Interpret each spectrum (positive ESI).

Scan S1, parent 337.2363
319.2260 100 C20H31O3+ (loss of H2O)
301.2155 88 C20H29O2+ (loss of 2 H2O)
337.2375 82 C20H33O4+ (precursor)
283.2049 64 C20H27O+ (loss of 3 H2O)
201.1633 31 C15H21+
273.2206 17 C19H29O+ (loss of CH2O2 + H2O)
241.1946 17 C18H25+ (loss of C2H8O4)
195.1739 16 C13H23O+
247.1687 15 C16H23O2+ (loss of C4H10O2)
213.1272 12
123.1164 12 C9H15+
231.1373 11
157.0856 10 C8H13O3+
167.1063 10 C10H15O2+
167.1425 9 C11H19O+
257.1897 9 C18H25O+ (loss of C2H8O3)
109.1007 9 C8H13+
255.2103 7 C19H27+ (loss of CH6O4)
-> The ion is C20H33O4+. (p = 1.00). Elutes at 562 s.

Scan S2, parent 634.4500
133.0854 100 C6H13O3+ (piece *CCOCCOCCO)
89.0592 94 C4H9O2+ (piece *CCOCCO)
291.2307 76 C19H31O2+ (piece *CCOCCOc1ccc(CCCCCCCCC)cc1)
247.2047 58 C17H27O+ (piece *CCOc1ccc(CCCCCCCCC)cc1)
165.0903 28 C10H13O2+
177.1115 23 C8H17O4+ (piece *CCOCCOCCOCCO)
71.0851 21 C5H11+ (piece *CCCCC)
121.0642 19 C8H9O+
292.2343 19
85.1007 18 C6H13+ (piece *CCCCCC)
87.0435 16 C4H7O2+
147.0798 14 C10H11O+
248.2083 12
209.1165 11 C12H17O3+
131.0697 6 C6H11O3+
134.0887 6
107.0696 6 C4H11O3+ (piece *OCCOCCO)
273.2202 6 C19H29O+
-> [M+NH4]+, C33H60O10, c1cc(OCCOCCOCCOCCOCCOCCOCCOCCOCCO)ccc1CCCCCCCCC, Nonoxynol-9 [level 2]. Class: Benzenoids / Phenol ethers. Elutes at 592 s.

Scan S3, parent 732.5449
117.0906 100 C6H13O2+
59.0495 72 C3H7O+
175.1326 28 C9H19O3+
115.0751 15 C6H11O2+
233.1737 8 C12H25O4+
99.0796 8 C6H11O+
101.0954 4 C6H13O+
57.0339 4
97.0638 4
128.0773 3
509.8019 3
-> C36H74O13, seen as [M+NH4]+; assigned to PPG (12), CC(O)COC(C)COC(C)COC(C)COC(C)COC(C)COC(C)COC(C)COC(C)COC(C)COC(C)COC(C)CO. Likely class: Organooxygen compounds. (p = 0.94). Elutes at 543 s.
Possible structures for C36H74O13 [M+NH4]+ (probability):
- PPG (12), CC(O)COC(C)COC(C)COC(C)COC(C)COC(C)COC(C)COC(C)COC(C)COC(C)COC(C)COC(C)CO, p=0.94
- something else, p=0.06

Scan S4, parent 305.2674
71.0851 100 C5H11+
59.0487 35 C3H7O+
57.0700 30 C4H9+
257.2256 17
117.0905 16 C6H13O2+
89.0592 15
287.2349 14
245.1894 10
97.1005 9 C7H13+
169.0786 9
83.0851 7 C6H11+
287.1992 6
153.1019 6
151.0962 6 C6H15O4+
113.1319 5 C8H17+
109.1008 5 C8H13+
121.1007 5 C9H13+
95.0851 5 C7H11+
-> Ion C17H37O4+, likely [M+H]+ of C17H36O4; structure open. (p = 0.92). Elutes at 589 s.
Possible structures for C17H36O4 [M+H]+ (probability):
- CCCCC(CC)COCC(C)OCC(C)OCC(C)O, p=0.09
- 2-[2-(2-undecoxyethoxy)ethoxy]ethanol, CCCCCCCCCCCOCCOCCOCCO, p=0.07
- 2-[2-[2-(2-ethylhexoxy)propoxy]propoxy]propan-1-ol, CCCCC(CC)COC(C)COC(C)COC(C)CO, p=0.06
- something else, p=0.78

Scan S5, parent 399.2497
199.0726 100 C6H16O5P+
101.0957 30 C6H13O+
143.0101 25 C2H8O5P+
83.0851 18 C6H11+
299.1611 18 C12H28O6P+
57.0705 12 C4H9+
98.9837 8 H4O4P+
124.9994 6 C2H6O4P+
243.0990 4 C8H20O6P+
55.0549 4
57.0677 3
142.1224 2
225.0888 2
109.1008 2
59.0497 1 C3H7O+
55.0522 1
125.0955 1
189.1122 1
-> Tri(butoxyethyl)phosphate, C18H39O7P, [M+H]+, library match (level 2). SMILES CCCCOCCOP(=O)(OCCOCCCC)OCCOCCCC. Compound class: Organic acids and derivatives / Organic phosphoric acids and derivatives. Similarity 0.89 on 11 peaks. Elutes at 576 s.

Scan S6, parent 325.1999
307.1891 100 C18H27O4+ (loss of H2O)
275.1631 98 C17H23O3+ (loss of CH6O2)
127.0748 64 C7H11O2+
257.1527 39 C17H21O2+ (loss of CH8O3)
179.1060 37 C11H15O2+
247.1683 33 C16H23O2+ (loss of C2H6O3)
181.1216 29 C11H17O2+
229.1578 26 C16H21O+ (loss of C2H8O4)
293.1737 25 C17H25O4+ (loss of CH4O)
289.1786 18 C18H25O3+ (loss of 2 H2O)
279.1943 16 C17H27O3+ (loss of CH2O2)
155.0697 16 C8H11O3+
261.1840 15 C17H25O2+ (loss of CH2O2 + H2O)
123.0435 15 C7H7O2+
325.2024 13 C18H29O5+ (precursor)
308.1926 10
95.0485 10 C6H7O+
276.1663 8
-> The ion is C18H29O5+. (p = 1.00). Elutes at 559 s.

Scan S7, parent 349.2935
71.0851 100 C5H11+
59.0496 25 C3H7O+
57.0705 23 C4H9+
117.0905 20 C6H13O2+
89.0592 15
133.0855 10
97.1006 9 C7H13+
57.0676 7
85.1006 7 C6H13+
103.0748 7 C5H11O2+
151.0959 6 C6H15O4+
113.1317 6 C8H17+
59.0467 6
195.1216 6 C8H19O5+
83.0851 5 C6H11+
111.1165 4 C8H15+
69.0701 3
107.0700 3
-> Ion C19H41O5+, likely [M+H]+ of C19H40O5; structure open. Likely class: Organooxygen compounds. (p = 0.98). Elutes at 587 s.

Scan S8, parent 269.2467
109.1007 100 C8H13+
123.1164 87 C9H15+
137.1320 59 C10H17+
191.1789 55 C14H23+ (loss of C3H10O2)
149.1320 42
163.1477 38
111.1164 35 C8H15+
127.1113 34 C8H15O+
69.0695 33 C5H9+
233.2257 30 C17H29+ (loss of 2 H2O)
83.0851 25 C6H11+
95.0851 24 C7H11+
151.1477 23 C11H19+
177.1632 22
135.1164 22 C10H15+
97.1007 20 C7H13+
121.1008 19 C9H13+
193.1946 16 C14H25+ (loss of C3H8O2)
-> Ion C17H33O2+, likely [M+H]+ of C17H32O2; structure open. (p = 0.85). Elutes at 579 s.
Possible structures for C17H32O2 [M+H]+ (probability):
- CC(O)CC1C(C)(O)CCC2C(C)(C)CCCC21C, p=0.16
- something else, p=0.84

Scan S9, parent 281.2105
281.2104 100 C17H29O3+ (precursor)
195.1375 49 C12H19O2+ (loss of C5H10O)
263.1999 29 C17H27O2+ (loss of H2O)
123.1165 8 C9H15+
203.1790 6 C15H23+ (loss of C2H6O3)
207.1374 4 C13H19O2+ (loss of C4H10O)
183.1376 4 C11H19O2+ (loss of C6H10O)
245.1895 4 C17H25O+ (loss of 2 H2O)
196.1409 3
264.2033 3
69.0695 2 C5H9+
95.0851 2 C7H11+
165.0907 2 C10H13O2+
113.0957 2 C7H13O+
181.1220 2
147.1164 2
135.1165 1
119.0851 1
-> The ion is C17H29O3+. (p = 1.00). Elutes at 576 s.

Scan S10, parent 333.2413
333.2413 100 C21H33O3+ (precursor)
315.2307 11 C21H31O2+ (loss of H2O)
201.1630 10 C15H21+
223.1320 10 C13H19O3+
157.0854 8 C8H13O3+
301.2149 8 C20H29O2+ (loss of CH4O)
171.1011 7 C9H15O3+
177.1631 7 C13H21+
127.0748 7 C7H11O2+
149.1319 6 C11H17+
123.1163 6 C9H15+
237.1473 5 C14H21O3+ (loss of C7H12)
155.0698 5 C8H11O3+
283.2045 5 C20H27O+ (loss of CH6O2)
205.1215 5 C13H17O2+
241.1942 5 C18H25+ (loss of C3H8O3)
139.0748 4 C8H11O2+
205.1579 4 C14H21O+
-> The ion is C21H33O3+. Likely class: Prenol lipids. (p = 1.00). Elutes at 603 s.

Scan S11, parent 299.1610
199.0724 100 C6H16O5P+
101.0956 41 C6H13O+
143.0100 28 C2H8O5P+
83.0851 28 C6H11+
299.1630 21 C12H28O6P+ (precursor)
57.0703 18 C4H9+
98.9837 12 H4O4P+
55.0547 7 C4H7+
124.9995 7
239.1790 5
253.1944 4
243.0992 4 C8H20O6P+ (loss of C4H8)
197.1317 4
142.1220 3
257.1533 3
254.2545 3
57.0674 3
200.0759 3
-> Tentative: Bis(2-butoxyethyl) hydrogen phosphate (C12H27O6P, [M+H]+), CCCCOCCOP(=O)(O)OCCOCCCC, or a close isomer. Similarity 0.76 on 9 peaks. Possibly an in-source product of S5. Elutes at 575 s.

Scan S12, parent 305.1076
169.0788 100 C8H13N2S+
305.1079 74 C12H22N2O3PS+ (precursor)
153.1017 53
114.9608 6 H4O3PS+
181.1328 3
287.2002 3
245.1889 2
277.0761 2
171.0230 2
249.0448 2
259.2048 1
277.1210 1
287.2360 1
277.1589 1
-> C12H21N2O3PS, seen as [M+H]+; assigned to diazinon, CCOP(=S)(OCC)Oc1cc(C)nc(C(C)C)n1. Likely class: Carboxylic acids and derivatives. (p = 0.93). Elutes at 561 s.
Possible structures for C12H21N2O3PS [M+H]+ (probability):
- diazinon, CCOP(=S)(OCC)Oc1cc(C)nc(C(C)C)n1, p=0.93
- something else, p=0.07

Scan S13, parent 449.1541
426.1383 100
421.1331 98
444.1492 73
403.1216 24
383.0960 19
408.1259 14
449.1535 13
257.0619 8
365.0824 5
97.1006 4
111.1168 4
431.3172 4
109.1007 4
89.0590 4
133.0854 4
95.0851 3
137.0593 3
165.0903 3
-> No annotation. Elutes at 547 s.

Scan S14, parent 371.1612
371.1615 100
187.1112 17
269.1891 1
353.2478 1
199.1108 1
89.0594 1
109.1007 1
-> Unassigned. Elutes at 581 s.

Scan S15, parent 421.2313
421.2310 100 C18H39NaO7P+ (precursor)
321.1425 77 C12H27NaO6P+
146.9812 40 C2H5NaO4P+
221.0542 18 C6H15NaO5P+
203.0437 12 C6H13NaO4P+
322.1459 9
141.0881 1
164.9917 1
222.0578 1
417.1371 1
241.1775 1
-> Ion C18H39NaO7P+, likely [M+Na]+ of C18H39O7P; structure open. Likely class: Organic phosphoric acids and derivatives. (p = 1.00). Elutes at 575 s.
Possible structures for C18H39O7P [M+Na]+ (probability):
- Tri(butoxyethyl)phosphate, CCCCOCCOP(=O)(OCCOCCCC)OCCOCCCC, p=0.17
- something else, p=0.83

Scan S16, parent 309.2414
309.2416 100 C19H33O3+ (precursor)
291.2311 39 C19H31O2+ (loss of H2O)
217.1582 30
139.1114 28 C9H15O+
273.2207 22 C19H29O+ (loss of 2 H2O)
167.1063 20 C10H15O2+
155.1063 11 C9H15O2+
177.1634 9 C13H21+
109.1007 8 C8H13+
107.0851 7 C8H11+
235.1686 6 C15H23O2+ (loss of C4H10O)
121.1008 5 C9H13+
123.1165 5 C9H15+
209.1529 5 C13H21O2+
97.0643 4 C6H9O+
177.1268 4 C12H17O+
127.1113 4 C8H15O+
185.1169 4 C10H17O3+
-> The ion is C19H33O3+. (p = 1.00). Elutes at 537 s.

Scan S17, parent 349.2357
217.1579 100 C15H21O+
145.0854 36 C7H13O3+
197.1166 26 C11H17O3+
349.2353 26 C21H33O4+ (precursor)
165.0903 16 C10H13O2+
193.0853 12 C11H13O3+
161.0956 12 C11H13O+
331.2254 8 C21H31O3+ (loss of H2O)
257.1888 8 C18H25O+ (loss of C3H8O3)
127.0749 6 C7H11O2+
299.1995 5 C20H27O2+ (loss of CH6O2)
89.0592 5
255.1737 4 C18H23O+ (loss of C3H10O3)
133.0853 4
71.0851 4
117.0544 3
149.0958 3
109.1004 3
-> The ion is C21H33O4+. Likely class: Prenol lipids. Possibly formed in the source. (p = 1.00). Elutes at 591 s.

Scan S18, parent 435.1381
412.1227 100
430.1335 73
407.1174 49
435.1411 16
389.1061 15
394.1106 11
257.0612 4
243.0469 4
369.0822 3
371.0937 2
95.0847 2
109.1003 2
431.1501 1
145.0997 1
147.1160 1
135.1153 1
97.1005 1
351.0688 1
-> No confident match or formula. Elutes at 531 s.

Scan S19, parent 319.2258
319.2260 100 C20H31O3+ (precursor)
273.2204 63 C19H29O+ (loss of CH2O2)
301.2152 35 C20H29O2+ (loss of H2O)
255.2099 19 C19H27+ (loss of CH2O2 + H2O)
187.1474 18 C14H19+
263.1631 16 C16H23O3+ (loss of C4H8)
287.1997 9 C19H27O2+ (loss of CH4O)
205.1579 9 C14H21O+
227.1786 7 C17H23+ (loss of C3H8O3)
203.1788 6 C15H23+
173.1319 6 C13H17+
151.1111 5 C10H15O+
109.1007 5 C8H13+
123.1163 5 C9H15+
191.1424 5 C13H19O+
259.2049 5 C18H27O+ (loss of C2H4O2)
269.1897 4 C19H25O+ (loss of CH6O2)
127.0747 4 C7H11O2+
-> Ion C20H31O3+, likely [M+H]+ of C20H30O3; structure open. (p = 0.85). Elutes at 578 s.
Possible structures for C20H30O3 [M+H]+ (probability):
- Steviol, C=C1CC23CCC4C(C)(C(=O)O)CCCC4(C)C2CCC1(O)C3, p=0.17
- C=CC1(C)CCC2C(C1)C(=O)CC1C(C)(C(=O)O)CCCC21C, p=0.04
- something else, p=0.79

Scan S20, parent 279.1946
279.1948 100 C17H27O3+ (precursor)
261.1842 17 C17H25O2+ (loss of H2O)
193.1218 12 C12H17O2+ (loss of C5H10O)
137.1321 4 C10H17+
251.1421 3
113.0958 3 C7H13O+
95.0851 3 C7H11+
243.1737 2 C17H23O+ (loss of 2 H2O)
123.1164 2 C9H15+
69.0696 2 C5H9+
233.1329 2
97.0644 2 C6H9O+
181.1220 2 C11H17O2+ (loss of C6H10O)
147.1165 1 C11H15+
233.1893 1 C16H25O+ (loss of CH2O2)
251.1065 1
109.1008 1 C8H13+
139.1115 1 C9H15O+
-> The ion is C17H27O3+. (p = 0.99). Elutes at 541 s.

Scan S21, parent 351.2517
333.2412 100 C21H33O3+ (loss of H2O)
283.2045 70 C20H27O+ (loss of CH8O3)
301.2148 63 C20H29O2+ (loss of CH6O2)
351.2531 54 C21H35O4+ (precursor)
315.2306 27 C21H31O2+ (loss of 2 H2O)
201.1629 24 C15H21+
273.2202 23 C19H29O+ (loss of C2H6O3)
319.2249 21 C20H31O3+ (loss of CH4O)
123.1163 16 C9H15+
261.1842 16 C17H25O2+ (loss of C4H10O2)
195.1735 15 C13H23O+
241.1942 15 C18H25+
167.1422 13 C11H19O+
213.1268 13
181.1215 11 C11H17O2+
255.2096 11 C19H27+ (loss of C2H8O4)
185.1163 11 C10H17O3+
121.1006 10 C9H13+
-> The ion is C21H35O4+. Likely class: Prenol lipids. (p = 1.00). Elutes at 600 s.

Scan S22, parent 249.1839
249.1841 100 C16H25O2+ (precursor)
213.1633 22 C16H21+ (loss of 2 H2O)
231.1738 21 C16H23O+ (loss of H2O)
203.1789 10 C15H23+ (loss of CH2O2)
221.1894 9 C15H25O+ (loss of CO)
207.1738 7 C14H23O+ (loss of C2H2O)
163.1477 7 C12H19+ (loss of C4H6O2)
189.1633 5 C14H21+ (loss of C2H4O2)
173.1320 5 C13H17+ (loss of C3H8O2)
177.1633 4 C13H21+ (loss of C3H4O2)
165.1269 3 C11H17O+ (loss of C5H8O)
147.1165 3 C11H15+
133.1008 3 C10H13+
161.1321 3 C12H17+ (loss of C4H8O2)
171.1163 2 C13H15+ (loss of C3H10O2)
95.0851 1 C7H11+
107.0851 1 C8H11+
207.1372 1 C13H19O2+ (loss of C3H6)
-> Ion C16H25O2+, likely [M+H]+ of C16H24O2; structure open. (p = 0.76). Elutes at 530 s.

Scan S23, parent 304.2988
304.2993 100 C21H38N+ (precursor)
212.2370 12 C14H30N+ (loss of C7H8)
91.0539 7 C7H7+
213.2403 2
-> Benzododecinium, CCCCCCCCCCCC[N+](C)(C)Cc1ccccc1 or a close isomer (C21H38N, [M]+). Likely class: Benzene and substituted derivatives. (p = 0.97). Elutes at 535 s.
Possible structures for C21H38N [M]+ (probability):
- Benzododecinium, CCCCCCCCCCCC[N+](C)(C)Cc1ccccc1, p=0.97
- something else, p=0.03

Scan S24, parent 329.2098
187.1112 100 C13H15O+
269.1892 22 C19H25O+ (loss of C2H4O2)
329.2108 18 C21H29O3+ (precursor)
227.1424 8 C16H19O+
199.1111 4
213.1268 4
203.0461 2
188.1145 2
227.1767 1
251.1786 1
-> The ion is C21H29O3+. Likely class: Prenol lipids. (p = 1.00). Elutes at 601 s.

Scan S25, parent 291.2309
291.2310 100 C19H31O2+ (precursor)
273.2206 16 C19H29O+ (loss of H2O)
273.1847 14
191.1423 13 C13H19O+
217.1585 7 C15H21O+ (loss of C4H10O)
109.1007 7 C8H13+
231.1737 7 C16H23O+ (loss of C3H8O)
95.0849 7 C7H11+
107.0850 6 C8H11+
263.1067 6
167.1060 6 C10H15O2+
245.2256 6 C18H29+ (loss of CH2O2)
245.1897 6 C17H25O+ (loss of C2H6O)
123.1164 6 C9H15+
121.1008 6 C9H13+
263.1430 6
281.0382 5
161.1316 5 C12H17+
-> The ion is C19H31O2+. (p = 0.98). Elutes at 538 s.

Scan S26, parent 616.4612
89.0593 100 C4H9O2+
133.0854 85 C6H13O3+
85.1008 30 C6H13+
177.1119 20 C8H17O4+
87.0440 11 C4H7O2+
71.0857 11 C5H11+
117.0905 10 C6H13O2+
257.1884 8 C18H25O+
107.0697 8 C4H11O3+
58.8945 7
207.8676 7
312.1081 6
282.7168 6
470.0428 6
151.0393 6 C8H7O3+
102.8957 6
119.8714 6
-> Ion C30H66NO11+, likely [M+NH4]+ of C30H62O11; structure open. Likely class: Organooxygen compounds. (p = 0.94). Elutes at 565 s.
Possible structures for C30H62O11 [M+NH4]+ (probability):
- CCCCCCCCCCOCCOCCOCCOCCOCCOCCOCCOCCOCCOCCO, p=0.46
- something else, p=0.54

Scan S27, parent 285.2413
285.2416 100 C17H33O3+ (precursor)
95.0851 16 C7H11+
217.1945 14 C16H25+ (loss of CH8O3)
229.2153 13 C14H29O2+ (loss of C3H4O)
71.0851 12 C5H11+
85.1007 12 C6H13+
109.1007 11 C8H13+
81.0695 8 C6H9+
235.2048 8 C16H27O+ (loss of CH6O2)
211.2050 8 C14H27O+ (loss of C3H6O2)
123.1164 7 C9H15+
97.1007 6 C7H13+
57.0703 5 C4H9+
83.0851 5 C6H11+
111.1163 5 C8H15+
69.0695 5 C5H9+
137.1320 4 C10H17+
239.1787 4
-> The ion is C17H33O3+. (p = 1.00). Elutes at 539 s.

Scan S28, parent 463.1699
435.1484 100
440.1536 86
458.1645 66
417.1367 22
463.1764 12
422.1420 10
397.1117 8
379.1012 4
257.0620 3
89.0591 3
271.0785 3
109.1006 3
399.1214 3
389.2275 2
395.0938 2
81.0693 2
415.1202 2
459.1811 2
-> Unassigned. Elutes at 580 s.

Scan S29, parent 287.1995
287.1996 100 C19H27O2+ (precursor)
227.1424 42 C16H19O+ (loss of C3H8O)
269.1892 31 C19H25O+ (loss of H2O)
213.1268 28 C15H17O+ (loss of C4H10O)
171.0800 7 C12H11O+
228.1455 2
270.1926 2
226.1347 1
131.0851 1
214.1301 1
191.1062 1
245.1531 1
187.1114 1
209.1321 1
85.0644 1
173.1321 1
147.0798 1
244.1449 1
-> The ion is C19H27O2+. Likely class: Prenol lipids. (p = 1.00). Elutes at 530 s.

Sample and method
Source given for the study: environmental samples
MS platform: LTQ Orbitrap Elite
Study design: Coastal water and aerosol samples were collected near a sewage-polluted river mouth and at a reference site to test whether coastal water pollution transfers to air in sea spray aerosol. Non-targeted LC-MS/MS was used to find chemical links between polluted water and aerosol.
Sample metadata: material: sea spray aerosol on filter
Dataset: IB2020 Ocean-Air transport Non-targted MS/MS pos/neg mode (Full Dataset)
